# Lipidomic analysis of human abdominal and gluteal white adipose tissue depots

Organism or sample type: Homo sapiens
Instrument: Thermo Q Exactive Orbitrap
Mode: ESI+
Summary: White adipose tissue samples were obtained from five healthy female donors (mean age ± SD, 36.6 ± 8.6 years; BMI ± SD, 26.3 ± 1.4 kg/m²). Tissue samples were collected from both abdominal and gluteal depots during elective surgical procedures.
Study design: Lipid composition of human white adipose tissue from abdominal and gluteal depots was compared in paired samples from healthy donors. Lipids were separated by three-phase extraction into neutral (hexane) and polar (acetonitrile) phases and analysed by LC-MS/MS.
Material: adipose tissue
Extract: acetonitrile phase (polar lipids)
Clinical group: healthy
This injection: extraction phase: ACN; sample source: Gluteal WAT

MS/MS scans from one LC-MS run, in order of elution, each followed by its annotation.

dict(spectrum="F1", charge_state="1+", ce=27.5, pepmass=418.2444, rt_seconds=1006, masses=[55.055, 80.949, 96.964, 101.060, 111.045, 128.954, 129.055, 147.065, 171.102, 183.102, 189.112, 201.113, 231.160, 255.160, 261.170, 311.150, 329.160, 401.219], heights=[5, 4, 3, 8, 16, 2, 38, 28, 9, 23, 3, 100, 2, 7, 3, 2, 4, 6], ann=["C4H7+", "", "", "C5H9O2+", "C6H7O2+", "", "C6H9O3+", "C6H11O4+", "C9H15O3+", "C10H15O3+", "", "C10H17O4+", "", "C14H23O4+ (loss of C6H13NO4)", "", "", "C16H25O7+ (loss of C4H11NO)", "C20H33O8+ (loss of NH3)"])
Ion formula C20H36NO8+; adduct and structure open. Estimated probability 1.00.

dict(spectrum="F2", charge_state="1+", ce=27.5, pepmass=441.2986, rt_seconds=1006, masses=[57.071, 80.949, 81.071, 83.086, 85.102, 89.060, 90.977, 95.086, 96.964, 109.102, 119.086, 121.102, 133.087, 133.910, 237.149, 315.157, 373.159, 441.299], heights=[4, 3, 7, 6, 4, 6, 4, 7, 12, 3, 7, 5, 4, 4, 3, 25, 7, 100], ann=["C4H9+", "", "C6H9+", "C6H11+", "C6H13+", "", "", "C7H11+", "", "C8H13+", "C9H11+", "C9H13+", "", "", "C14H21O3+", "C17H24NaO4+ (loss of C9H18)", "", "C26H42NaO4+ (precursor)"])
Likely formula C26H42O4 ([M+Na]+, ion C26H42NaO4+). This ion alone may not settle the call. Estimated probability 0.93.

dict(spectrum="F3", charge_state="1+", ce=27.5, pepmass=369.1256, rt_seconds=1007, masses=[57.071, 67.055, 80.949, 91.055, 95.086, 96.922, 96.962, 96.965, 109.102, 164.921, 232.909, 233.037, 324.326, 327.079, 369.127], heights=[1, 1, 1, 1, 2, 5, 2, 3, 1, 31, 20, 3, 2, 100, 4], ann=["", "", "", "", "", "", "", "", "", "", "", "", "", "C18H16O4P+ (loss of C3H6)", "C21H22O4P+ (precursor)"])
Likely formula C21H21O4P ([M+H]+, ion C21H22O4P+). Likely class: Organic phosphoric acids and derivatives. Estimated probability 0.97.
Structure candidates for C21H21O4P [M+H]+, most likely first: 2-Isopropylphenyl diphenyl phosphate, CC(C)c1ccccc1OP(=O)(Oc1ccccc1)Oc1ccccc1 (24%); diphenyl (4-propan-2-ylphenyl) phosphate, CC(C)c1ccc(OP(=O)(Oc2ccccc2)Oc2ccccc2)cc1 (7%); none of these (69%)

dict(spectrum="F4", charge_state="1+", ce=27.5, pepmass=438.3798, rt_seconds=1007, masses=[57.071, 71.086, 80.949, 85.102, 89.060, 90.977, 96.963, 98.920, 107.071, 107.967, 133.086, 149.118, 151.097, 158.964, 177.113, 195.123, 216.923, 239.149], heights=[12, 8, 33, 9, 93, 29, 24, 9, 8, 15, 100, 16, 8, 11, 10, 8, 10, 41], ann=["C4H9+", "C5H11+", "", "C6H13+", "", "", "", "", "C4H11O3+", "", "", "C7H17O3+", "C6H15O4+", "", "", "C8H19O5+", "", "C10H23O6+ (loss of C13H29N)"])
Likely formula C23H48O6 ([M+NH4]+, ion C23H52NO6+). Likely class: Organooxygen compounds. Estimated probability 0.91.
Structure candidates for C23H48O6 [M+NH4]+, most likely first: 2-[2-[2-[2-(2-tridecoxyethoxy)ethoxy]ethoxy]ethoxy]ethanol, CCCCCCCCCCCCCOCCOCCOCCOCCOCCO (30%); CCCCCCCCCCCC(C)OCCOCCOCCOCCOCCO (in silico) (7%); none of these (63%)

dict(spectrum="F5", charge_state="1+", ce=27.5, pepmass=815.7018, rt_seconds=1008, masses=[60.082, 86.097, 104.108, 125.000, 184.074], heights=[1, 5, 1, 2, 100], ann=["", "C5H12N+", "", "", "C5H15NO4P+"])
Level 3: SM 42:1;O2 | C47H95N2O6P | [M+H]+. Only the total of carbons and double bonds is known.

dict(spectrum="F6", charge_state="1+", ce=27.5, pepmass=446.2759, rt_seconds=1008, masses=[55.055, 71.050, 83.086, 96.963, 101.060, 111.045, 129.055, 141.091, 147.066, 171.102, 183.102, 189.113, 201.113, 211.133, 229.144, 271.191, 283.191, 429.249], heights=[15, 12, 45, 13, 24, 40, 100, 14, 80, 20, 36, 13, 64, 60, 67, 15, 20, 14], ann=["C4H7+", "C4H7O+", "C6H11+", "", "C5H9O2+", "C6H7O2+", "C6H9O3+", "C8H13O2+", "C6H11O4+", "C9H15O3+", "C10H15O3+", "C9H17O4+", "C10H17O4+", "C12H19O3+", "C12H21O4+", "C15H27O4+ (loss of C7H13NO4)", "C16H27O4+ (loss of C6H13NO4)", "C22H37O8+ (loss of NH3)"])
Ion formula C22H40NO8+; adduct and structure open. Estimated probability 0.92.

dict(spectrum="F7", charge_state="1+", ce=27.5, pepmass=279.1597, rt_seconds=1009, masses=[57.071, 67.055, 71.086, 80.949, 81.071, 87.045, 93.071, 95.086, 96.963, 101.060, 107.086, 109.102, 121.102, 149.024, 164.921, 167.034, 191.071, 209.081], heights=[17, 2, 4, 8, 4, 5, 2, 4, 4, 5, 2, 3, 4, 100, 2, 6, 18, 25], ann=["C4H9+", "", "C5H11+", "", "C6H9+ (loss of C10H14O4)", "C4H7O2+ (loss of C12H16O2)", "", "C7H11+ (loss of C9H12O4)", "", "C5H9O2+ (loss of C11H14O2)", "", "", "", "C8H5O3+ (loss of C8H18O)", "", "C8H7O4+ (loss of C8H16)", "C11H11O3+ (loss of C5H12O)", "C11H13O4+ (loss of C5H10)"])
Likely formula C16H22O4 ([M+H]+, ion C16H23O4+). Likely class: Benzene and substituted derivatives. Estimated probability 0.97.
Structure candidates for C16H22O4 [M+H]+, most likely first: 2-O-pentan-2-yl 1-O-propyl benzene-1,2-dicarboxylate, CCCOC(=O)c1ccccc1C(=O)OC(C)CCC (6%); Dibutyl phthalate, CCCCOC(=O)c1ccccc1C(=O)OCCCC (4%); Diisobutyl phthalate, CC(C)COC(=O)c1ccccc1C(=O)OCC(C)C (3%); none of these (87%)

dict(spectrum="F8", charge_state="1+", ce=27.5, pepmass=304.3004, rt_seconds=1009, masses=[58.066, 82.066, 82.946, 90.977, 91.055, 96.963, 111.117, 150.092, 182.118, 212.238, 293.978, 304.300], heights=[8, 1, 2, 1, 27, 2, 2, 1, 14, 23, 1, 100], ann=["C3H8N+", "C5H8N+", "", "", "C7H7+", "", "C8H15+ (loss of C13H23N)", "", "", "C14H30N+ (loss of C7H8)", "", "C21H38N+ (precursor)"])
[M]+ of C21H38N: Benzododecinium, CCCCCCCCCCCC[N+](C)(C)Cc1ccccc1, or an isomer much like it. Likely class: Benzene and substituted derivatives. Estimated probability 0.99.
Structure candidates for C21H38N [M]+, most likely first: Benzododecinium, CCCCCCCCCCCC[N+](C)(C)Cc1ccccc1 (99%); none of these (1%)

dict(spectrum="F9", charge_state="1+", ce=27.5, pepmass=663.4551, rt_seconds=1010, masses=[55.028, 55.030, 57.071, 96.965, 383.141, 439.204, 495.229, 495.267, 499.261, 551.330, 555.324, 607.392, 611.385], heights=[1, 4, 4, 2, 6, 33, 1, 100, 3, 30, 12, 5, 5], ann=["", "", "", "", "C22H24O4P+", "C26H32O4P+", "", "C30H40O4P+ (loss of C12H24)", "", "C34H48O4P+ (loss of C8H16)", "", "C38H56O4P+ (loss of C4H8)", ""])
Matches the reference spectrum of Tris(2,4-di-tert-butylphenyl)phosphate. Formula C42H63O4P, ion [M+H]+, structure CC(C)(C)c1ccc(OP(=O)(Oc2ccc(C(C)(C)C)cc2C(C)(C)C)Oc2ccc(C(C)(C)C)cc2C(C)(C)C)c(C(C)(C)C)c1. Belongs to Organic phosphoric acids and derivatives.

dict(spectrum="F10", charge_state="1+", ce=27.5, pepmass=361.2225, rt_seconds=1011, masses=[57.071, 129.019, 139.003, 147.029, 157.013, 164.921, 185.081, 189.076, 245.139], heights=[3, 100, 2, 2, 7, 2, 41, 3, 6], ann=["C4H9+", "C5H5O4+", "", "", "C6H5O5+", "", "C9H13O4+ (loss of C9H20O3)", "", ""])
Level 2: Tributyl citrate | C18H32O7 | [M+H]+ | C(CC)COC(=O)C(O)(CC(=O)OCCCC)CC(=O)OCCCC. Belongs to Carboxylic acids and derivatives.

dict(spectrum="F11", charge_state="1+", ce=27.5, pepmass=516.4275, rt_seconds=1011, masses=[57.071, 67.055, 71.086, 81.071, 85.102, 90.977, 95.086, 96.965, 107.967, 109.102, 127.112, 145.123, 155.143, 158.964, 173.154, 226.952, 327.254, 355.285], heights=[54, 9, 12, 10, 10, 25, 17, 10, 15, 19, 63, 26, 18, 18, 8, 21, 56, 100], ann=["C4H9+", "C5H7+", "C5H11+", "C6H9+", "C6H13+", "", "C7H11+", "", "", "C8H13+", "C8H15O+", "C8H17O2+", "C10H19O+", "", "C10H21O2+", "", "C19H35O4+ (loss of C10H23NO2)", "C21H39O4+ (loss of C8H19NO2)"])
Likely formula C29H54O6 ([M+NH4]+, ion C29H58NO6+). Likely class: Glycerolipids. Estimated probability 0.98.

dict(spectrum="F12", charge_state="1+", ce=27.5, pepmass=395.3646, rt_seconds=1011, masses=[57.071, 69.071, 81.071, 83.086, 89.060, 95.086, 96.964, 109.102, 133.086, 135.117, 163.149, 180.175, 195.123, 197.202, 198.186, 377.353, 377.378, 395.364], heights=[2, 2, 1, 2, 4, 2, 4, 1, 2, 3, 2, 4, 2, 44, 2, 66, 2, 100], ann=["", "", "", "", "", "", "", "", "", "C10H15+", "", "C12H22N+", "", "C12H25N2+ (loss of C12H22O2)", "", "C24H45N2O+ (loss of H2O)", "", "C24H47N2O2+ (precursor)"])
Tentative composition C24H47N2O2+. Estimated probability 0.78.
